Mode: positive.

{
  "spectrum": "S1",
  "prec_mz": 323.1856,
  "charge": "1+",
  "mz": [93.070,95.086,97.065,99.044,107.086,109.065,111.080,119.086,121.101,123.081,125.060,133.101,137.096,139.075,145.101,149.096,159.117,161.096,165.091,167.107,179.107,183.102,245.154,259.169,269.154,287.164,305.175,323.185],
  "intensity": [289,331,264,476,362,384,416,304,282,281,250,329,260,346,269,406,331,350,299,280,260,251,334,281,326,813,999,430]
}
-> Composition C18H27O5+; not identified further. Confidence 0.98. Retention time: 7.7 min.
Peaks: 323.185 = C18H27O5+ (precursor) | 305.175 = C18H25O4+ (H2O lost) | 287.164 = C18H23O3+ (2 H2O lost) | 269.154 = C18H21O2+ (3 H2O lost) | 259.169 = C17H23O2+ (CH2O2 + H2O lost) | 245.154 = C16H21O2+ (C2H6O3 lost) | 183.102 = C10H15O3+ (C8H12O2 lost) | 179.107 = C11H15O2+ (C7H12O3 lost) | 167.107 = C10H15O2+ (C8H12O3 lost) | 165.091 = C10H13O2+ (C8H14O3 lost) | 161.096 = C11H13O+ (C7H14O4 lost) | 159.117 = C12H15+ (C6H12O5 lost) | 145.101 = C11H13+ (C7H14O5 lost) | 139.075 = C8H11O2+ (C10H16O3 lost) | 137.096 = C9H13O+ (C9H14O4 lost) | 125.060 = C7H9O2+ (C11H18O3 lost) | 119.086 = C9H11+ | 111.080 = C7H11O+ | 109.065 = C7H9O+ | 107.086 = C8H11+ | 99.044 = C5H7O2+ | 97.065 = C6H9O+ | 95.086 = C7H11+ | 93.070 = C7H9+

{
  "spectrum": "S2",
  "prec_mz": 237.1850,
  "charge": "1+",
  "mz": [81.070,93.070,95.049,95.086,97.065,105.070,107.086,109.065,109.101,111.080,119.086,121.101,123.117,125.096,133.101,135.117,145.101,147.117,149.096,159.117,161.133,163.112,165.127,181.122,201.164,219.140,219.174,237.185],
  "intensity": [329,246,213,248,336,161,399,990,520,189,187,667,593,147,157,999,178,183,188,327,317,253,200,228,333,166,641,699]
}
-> Composition C15H25O2+; not identified further. Confidence 1.00. Retention time: 7.7 min.
Peaks: 237.185 = C15H25O2+ (precursor) | 219.174 = C15H23O+ (H2O lost) | 201.164 = C15H21+ (2 H2O lost) | 181.122 = C11H17O2+ (C4H8 lost) | 165.127 = C11H17O+ (C4H8O lost) | 163.112 = C11H15O+ (C4H10O lost) | 161.133 = C12H17+ (C3H8O2 lost) | 159.117 = C12H15+ (C3H10O2 lost) | 147.117 = C11H15+ (C4H10O2 lost) | 135.117 = C10H15+ (C5H10O2 lost) | 125.096 = C8H13O+ (C7H12O lost) | 123.117 = C9H15+ (C6H10O2 lost) | 119.086 = C9H11+ (C6H14O2 lost) | 111.080 = C7H11O+ (C8H14O lost) | 109.101 = C8H13+ (C7H12O2 lost) | 109.065 = C7H9O+ (C8H16O lost) | 107.086 = C8H11+ (C7H14O2 lost) | 105.070 = C8H9+ (C7H16O2 lost) | 97.065 = C6H9O+ (C9H16O lost) | 95.086 = C7H11+ (C8H14O2 lost) | 95.049 = C6H7O+ (C9H18O lost) | 93.070 = C7H9+ (C8H16O2 lost) | 81.070 = C6H9+ (C9H16O2 lost)

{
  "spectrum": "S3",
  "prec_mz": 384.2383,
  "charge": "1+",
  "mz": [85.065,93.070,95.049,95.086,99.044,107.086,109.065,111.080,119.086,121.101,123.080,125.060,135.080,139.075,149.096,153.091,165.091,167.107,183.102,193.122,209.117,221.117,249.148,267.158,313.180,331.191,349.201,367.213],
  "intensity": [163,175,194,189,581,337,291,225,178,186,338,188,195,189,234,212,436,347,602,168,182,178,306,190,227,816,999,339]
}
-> Ion C20H34NO6+, likely [M+NH4]+ of C20H30O6; structure open. Confidence 0.96. Retention time: 7.7 min.
Peaks: 367.213 = C20H31O6+ (NH3 lost) | 349.201 = C20H29O5+ (H2O + NH3 lost) | 331.191 = C20H27O4+ (2 H2O + NH3 lost) | 313.180 = C20H25O3+ (H9NO3 lost) | 249.148 = C15H21O3+ (C5H13NO3 lost) | 221.117 = C13H17O3+ (C7H17NO3 lost) | 209.117 = C12H17O3+ (C8H17NO3 lost) | 193.122 = C12H17O2+ (C8H17NO4 lost) | 183.102 = C10H15O3+ | 167.107 = C10H15O2+ | 165.091 = C10H13O2+ | 153.091 = C9H13O2+ | 139.075 = C8H11O2+ | 125.060 = C7H9O2+ | 119.086 = C9H11+ | 111.080 = C7H11O+ | 109.065 = C7H9O+ | 107.086 = C8H11+ | 99.044 = C5H7O2+ | 95.086 = C7H11+ | 95.049 = C6H7O+ | 93.070 = C7H9+ | 85.065 = C5H9O+

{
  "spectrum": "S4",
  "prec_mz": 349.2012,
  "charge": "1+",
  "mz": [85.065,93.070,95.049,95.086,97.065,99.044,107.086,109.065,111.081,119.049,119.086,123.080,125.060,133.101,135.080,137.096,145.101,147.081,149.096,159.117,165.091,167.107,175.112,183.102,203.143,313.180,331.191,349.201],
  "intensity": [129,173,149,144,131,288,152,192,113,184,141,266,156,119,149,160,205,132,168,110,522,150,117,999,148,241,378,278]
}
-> Composition C20H29O5+; not identified further. Confidence 0.99. Retention time: 7.8 min.
Peaks: 349.201 = C20H29O5+ (precursor) | 331.191 = C20H27O4+ (H2O lost) | 313.180 = C20H25O3+ (2 H2O lost) | 203.143 = C14H19O+ (C6H10O4 lost) | 183.102 = C10H15O3+ (C10H14O2 lost) | 175.112 = C12H15O+ (C8H14O4 lost) | 167.107 = C10H15O2+ (C10H14O3 lost) | 165.091 = C10H13O2+ (C10H16O3 lost) | 159.117 = C12H15+ (C8H14O5 lost) | 147.081 = C10H11O+ | 145.101 = C11H13+ | 137.096 = C9H13O+ | 125.060 = C7H9O2+ | 119.086 = C9H11+ | 119.049 = C8H7O+ | 111.081 = C7H11O+ | 109.065 = C7H9O+ | 107.086 = C8H11+ | 99.044 = C5H7O2+ | 97.065 = C6H9O+ | 95.086 = C7H11+ | 95.049 = C6H7O+ | 93.070 = C7H9+ | 85.065 = C5H9O+

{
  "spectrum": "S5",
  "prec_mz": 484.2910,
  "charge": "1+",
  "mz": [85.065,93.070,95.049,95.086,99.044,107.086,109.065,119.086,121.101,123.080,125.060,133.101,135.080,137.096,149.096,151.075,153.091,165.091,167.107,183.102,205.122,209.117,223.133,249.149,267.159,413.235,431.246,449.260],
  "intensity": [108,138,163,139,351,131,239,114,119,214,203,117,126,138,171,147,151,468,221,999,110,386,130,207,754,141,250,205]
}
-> Ion C25H42NO8+, likely [M+NH4]+ of C25H38O8; structure open. Confidence 0.97. Retention time: 7.8 min.
Peaks: 267.159 = C15H23O4+ | 249.149 = C15H21O3+ | 223.133 = C13H19O3+ | 209.117 = C12H17O3+ | 205.122 = C13H17O2+ | 183.102 = C10H15O3+ | 167.107 = C10H15O2+ | 165.091 = C10H13O2+ | 153.091 = C9H13O2+ | 151.075 = C9H11O2+ | 137.096 = C9H13O+ | 125.060 = C7H9O2+ | 119.086 = C9H11+ | 109.065 = C7H9O+ | 107.086 = C8H11+ | 99.044 = C5H7O2+ | 95.086 = C7H11+ | 95.049 = C6H7O+ | 93.070 = C7H9+ | 85.065 = C5H9O+

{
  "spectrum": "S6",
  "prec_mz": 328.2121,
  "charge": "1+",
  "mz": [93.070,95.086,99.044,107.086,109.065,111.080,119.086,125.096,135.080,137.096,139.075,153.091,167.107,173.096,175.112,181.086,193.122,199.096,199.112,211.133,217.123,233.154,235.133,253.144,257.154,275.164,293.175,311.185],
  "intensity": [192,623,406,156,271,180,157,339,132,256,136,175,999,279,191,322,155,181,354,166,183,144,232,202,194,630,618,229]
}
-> Composition C17H30NO5+; not identified further. Confidence 1.00. Retention time: 7.8 min.
Peaks: 311.185 = C17H27O5+ (NH3 lost) | 293.175 = C17H25O4+ (H2O + NH3 lost) | 275.164 = C17H23O3+ (2 H2O + NH3 lost) | 257.154 = C17H21O2+ (H9NO3 lost) | 253.144 = C14H21O4+ (C3H9NO lost) | 235.133 = C14H19O3+ (C3H11NO2 lost) | 233.154 = C15H21O2+ (C2H9NO3 lost) | 217.123 = C14H17O2+ (C3H13NO3 lost) | 211.133 = C12H19O3+ (C5H11NO2 lost) | 199.112 = C14H15O+ (C3H15NO4 lost) | 199.096 = C10H15O4+ (C7H15NO lost) | 193.122 = C12H17O2+ (C5H13NO3 lost) | 181.086 = C10H13O3+ (C7H17NO2 lost) | 175.112 = C12H15O+ (C5H15NO4 lost) | 173.096 = C12H13O+ (C5H17NO4 lost) | 167.107 = C10H15O2+ (C7H15NO3 lost) | 153.091 = C9H13O2+ (C8H17NO3 lost) | 139.075 = C8H11O2+ (C9H19NO3 lost) | 137.096 = C9H13O+ (C8H17NO4 lost) | 125.096 = C8H13O+ | 119.086 = C9H11+ | 111.080 = C7H11O+ | 109.065 = C7H9O+ | 107.086 = C8H11+ | 99.044 = C5H7O2+ | 95.086 = C7H11+ | 93.070 = C7H9+

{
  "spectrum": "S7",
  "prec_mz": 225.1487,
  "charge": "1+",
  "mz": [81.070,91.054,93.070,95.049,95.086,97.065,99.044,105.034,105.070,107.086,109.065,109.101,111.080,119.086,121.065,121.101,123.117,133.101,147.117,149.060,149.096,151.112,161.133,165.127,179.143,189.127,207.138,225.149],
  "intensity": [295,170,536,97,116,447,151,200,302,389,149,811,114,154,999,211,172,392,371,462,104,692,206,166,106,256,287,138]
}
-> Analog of 3a-hydroxy-3,5a,9-trimethyl-2H,3H,3aH,4H,5H,5aH,6H,7H,8H,9bH-naphtho[1,2-b]furan-2-one (CC1=C2C3OC(=O)C(C)C3(O)CCC2(C)CCC1); mass difference -26.0157, -C2H2. Ion C13H21O3+, neutral C13H20O3. The link is tentative. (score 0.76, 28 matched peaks). Retention time: 7.7 min.
Peaks: 225.149 = C13H21O3+ (precursor) | 207.138 = C13H19O2+ (H2O lost) | 189.127 = C13H17O+ (2 H2O lost) | 179.143 = C12H19O+ (CH2O2 lost) | 161.133 = C12H17+ (CH2O2 + H2O lost) | 151.112 = C10H15O+ (C3H6O2 lost) | 147.117 = C11H15+ (C2H6O3 lost) | 123.117 = C9H15+ (C4H6O3 lost) | 121.065 = C8H9O+ (C5H12O2 lost) | 119.086 = C9H11+ (C4H10O3 lost) | 111.080 = C7H11O+ (C6H10O2 lost) | 109.101 = C8H13+ (C5H8O3 lost) | 109.065 = C7H9O+ (C6H12O2 lost) | 107.086 = C8H11+ (C5H10O3 lost) | 105.070 = C8H9+ (C5H12O3 lost) | 97.065 = C6H9O+ (C7H12O2 lost) | 95.086 = C7H11+ (C6H10O3 lost) | 95.049 = C6H7O+ (C7H14O2 lost) | 93.070 = C7H9+ (C6H12O3 lost) | 91.054 = C7H7+ (C6H14O3 lost) | 81.070 = C6H9+ (C7H12O3 lost)

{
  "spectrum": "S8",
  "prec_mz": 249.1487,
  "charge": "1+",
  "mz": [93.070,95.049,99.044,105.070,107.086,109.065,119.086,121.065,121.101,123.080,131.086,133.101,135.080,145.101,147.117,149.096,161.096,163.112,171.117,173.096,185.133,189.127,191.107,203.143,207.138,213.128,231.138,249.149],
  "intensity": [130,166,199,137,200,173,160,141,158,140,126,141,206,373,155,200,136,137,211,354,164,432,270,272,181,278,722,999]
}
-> Composition C15H21O3+; not identified further. Likely class: Prenol lipids. Confidence 1.00. Retention time: 7.8 min.
Peaks: 249.149 = C15H21O3+ (precursor) | 231.138 = C15H19O2+ (H2O lost) | 213.128 = C15H17O+ (2 H2O lost) | 207.138 = C13H19O2+ (C2H2O lost) | 203.143 = C14H19O+ (CH2O2 lost) | 191.107 = C12H15O2+ (C3H6O lost) | 189.127 = C13H17O+ (C2H4O2 lost) | 185.133 = C14H17+ (CH2O2 + H2O lost) | 173.096 = C12H13O+ (C3H8O2 lost) | 171.117 = C13H15+ (C2H6O3 lost) | 163.112 = C11H15O+ (C4H6O2 lost) | 161.096 = C11H13O+ (C4H8O2 lost) | 147.117 = C11H15+ (C4H6O3 lost) | 145.101 = C11H13+ (C4H8O3 lost) | 131.086 = C10H11+ (C5H10O3 lost) | 121.065 = C8H9O+ (C7H12O2 lost) | 119.086 = C9H11+ (C6H10O3 lost) | 109.065 = C7H9O+ (C8H12O2 lost) | 107.086 = C8H11+ (C7H10O3 lost) | 105.070 = C8H9+ (C7H12O3 lost) | 99.044 = C5H7O2+ (C10H14O lost) | 95.049 = C6H7O+ (C9H14O2 lost) | 93.070 = C7H9+ (C8H12O3 lost)

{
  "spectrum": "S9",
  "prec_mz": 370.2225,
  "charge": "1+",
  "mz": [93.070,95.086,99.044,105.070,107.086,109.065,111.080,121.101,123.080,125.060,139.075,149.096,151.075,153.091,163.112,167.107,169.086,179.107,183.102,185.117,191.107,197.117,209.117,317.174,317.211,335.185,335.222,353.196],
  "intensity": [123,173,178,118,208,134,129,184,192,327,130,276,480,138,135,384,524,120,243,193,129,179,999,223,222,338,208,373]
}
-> Ion C19H32NO6+, likely [M+NH4]+ of C19H28O6; structure open. Confidence 0.98. Retention time: 7.7 min.
Peaks: 353.196 = C19H29O6+ (NH3 lost) | 335.185 = C19H27O5+ (H2O + NH3 lost) | 317.174 = C19H25O4+ (2 H2O + NH3 lost) | 209.117 = C12H17O3+ (C7H15NO3 lost) | 197.117 = C11H17O3+ (C8H15NO3 lost) | 191.107 = C12H15O2+ (C7H17NO4 lost) | 185.117 = C10H17O3+ (C9H15NO3 lost) | 183.102 = C10H15O3+ (C9H17NO3 lost) | 179.107 = C11H15O2+ (C8H17NO4 lost) | 169.086 = C9H13O3+ | 167.107 = C10H15O2+ | 163.112 = C11H15O+ | 153.091 = C9H13O2+ | 151.075 = C9H11O2+ | 139.075 = C8H11O2+ | 125.060 = C7H9O2+ | 111.080 = C7H11O+ | 109.065 = C7H9O+ | 107.086 = C8H11+ | 105.070 = C8H9+ | 99.044 = C5H7O2+ | 95.086 = C7H11+ | 93.070 = C7H9+

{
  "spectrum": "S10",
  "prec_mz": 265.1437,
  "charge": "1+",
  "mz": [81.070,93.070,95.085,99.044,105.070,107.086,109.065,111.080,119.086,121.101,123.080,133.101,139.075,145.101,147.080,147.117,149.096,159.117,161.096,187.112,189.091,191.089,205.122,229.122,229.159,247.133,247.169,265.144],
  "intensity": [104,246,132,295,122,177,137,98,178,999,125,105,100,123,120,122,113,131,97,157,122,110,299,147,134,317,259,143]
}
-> Composition C15H21O4+; not identified further. Confidence 1.00. Retention time: 7.8 min.
Peaks: 265.144 = C15H21O4+ (precursor) | 247.133 = C15H19O3+ (H2O lost) | 229.122 = C15H17O2+ (2 H2O lost) | 205.122 = C13H17O2+ (C2H4O2 lost) | 189.091 = C12H13O2+ (C3H8O2 lost) | 187.112 = C13H15O+ (C2H6O3 lost) | 161.096 = C11H13O+ (C4H8O3 lost) | 159.117 = C12H15+ (C3H6O4 lost) | 147.117 = C11H15+ (C4H6O4 lost) | 147.080 = C10H11O+ (C5H10O3 lost) | 145.101 = C11H13+ (C4H8O4 lost) | 139.075 = C8H11O2+ (C7H10O2 lost) | 119.086 = C9H11+ (C6H10O4 lost) | 111.080 = C7H11O+ (C8H10O3 lost) | 109.065 = C7H9O+ (C8H12O3 lost) | 107.086 = C8H11+ (C7H10O4 lost) | 105.070 = C8H9+ (C7H12O4 lost) | 99.044 = C5H7O2+ (C10H14O2 lost) | 95.085 = C7H11+ (C8H10O4 lost) | 93.070 = C7H9+ (C8H12O4 lost) | 81.070 = C6H9+ (C9H12O4 lost)

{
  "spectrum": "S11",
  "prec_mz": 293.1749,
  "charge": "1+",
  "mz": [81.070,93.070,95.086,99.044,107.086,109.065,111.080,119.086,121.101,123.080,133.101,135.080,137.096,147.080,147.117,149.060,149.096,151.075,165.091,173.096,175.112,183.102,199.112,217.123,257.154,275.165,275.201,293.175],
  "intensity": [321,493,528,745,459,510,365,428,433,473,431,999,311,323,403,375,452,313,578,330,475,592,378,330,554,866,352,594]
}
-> Composition C17H25O4+; not identified further. Confidence 1.00. Retention time: 7.8 min.
Peaks: 293.175 = C17H25O4+ (precursor) | 275.165 = C17H23O3+ (H2O lost) | 257.154 = C17H21O2+ (2 H2O lost) | 217.123 = C14H17O2+ (C3H8O2 lost) | 199.112 = C14H15O+ (C3H10O3 lost) | 183.102 = C10H15O3+ (C7H10O lost) | 175.112 = C12H15O+ (C5H10O3 lost) | 173.096 = C12H13O+ (C5H12O3 lost) | 165.091 = C10H13O2+ (C7H12O2 lost) | 151.075 = C9H11O2+ (C8H14O2 lost) | 149.060 = C9H9O2+ (C8H16O2 lost) | 147.117 = C11H15+ (C6H10O4 lost) | 147.080 = C10H11O+ (C7H14O3 lost) | 137.096 = C9H13O+ (C8H12O3 lost) | 119.086 = C9H11+ (C8H14O4 lost) | 111.080 = C7H11O+ (C10H14O3 lost) | 109.065 = C7H9O+ (C10H16O3 lost) | 107.086 = C8H11+ (C9H14O4 lost) | 99.044 = C5H7O2+ (C12H18O2 lost) | 95.086 = C7H11+ (C10H14O4 lost) | 93.070 = C7H9+ | 81.070 = C6H9+

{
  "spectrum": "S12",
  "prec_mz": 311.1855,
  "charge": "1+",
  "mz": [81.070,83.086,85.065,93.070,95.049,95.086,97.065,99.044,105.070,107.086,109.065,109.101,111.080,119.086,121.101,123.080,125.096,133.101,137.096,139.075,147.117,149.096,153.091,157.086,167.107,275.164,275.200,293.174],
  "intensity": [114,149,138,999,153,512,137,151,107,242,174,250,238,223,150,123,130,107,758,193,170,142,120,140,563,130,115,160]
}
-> Composition C17H27O5+; not identified further. Confidence 0.99. Retention time: 7.7 min.
Peaks: 293.174 = C17H25O4+ (H2O lost) | 275.164 = C17H23O3+ (2 H2O lost) | 167.107 = C10H15O2+ (C7H12O3 lost) | 157.086 = C8H13O3+ (C9H14O2 lost) | 153.091 = C9H13O2+ (C8H14O3 lost) | 147.117 = C11H15+ (C6H12O5 lost) | 139.075 = C8H11O2+ (C9H16O3 lost) | 137.096 = C9H13O+ (C8H14O4 lost) | 125.096 = C8H13O+ (C9H14O4 lost) | 119.086 = C9H11+ (C8H16O5 lost) | 111.080 = C7H11O+ | 109.101 = C8H13+ | 109.065 = C7H9O+ | 107.086 = C8H11+ | 105.070 = C8H9+ | 99.044 = C5H7O2+ | 97.065 = C6H9O+ | 95.086 = C7H11+ | 95.049 = C6H7O+ | 93.070 = C7H9+ | 85.065 = C5H9O+ | 83.086 = C6H11+ | 81.070 = C6H9+

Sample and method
Source given for the study: environmental samples
MS platform: Q Exactive
Study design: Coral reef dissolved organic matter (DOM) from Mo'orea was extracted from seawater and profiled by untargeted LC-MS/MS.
Material: seawater DOM (PPL extract)
Setting: coral reef, Mo'orea
Method: Q Exactive LC-MS/MS, PPL extract
Title: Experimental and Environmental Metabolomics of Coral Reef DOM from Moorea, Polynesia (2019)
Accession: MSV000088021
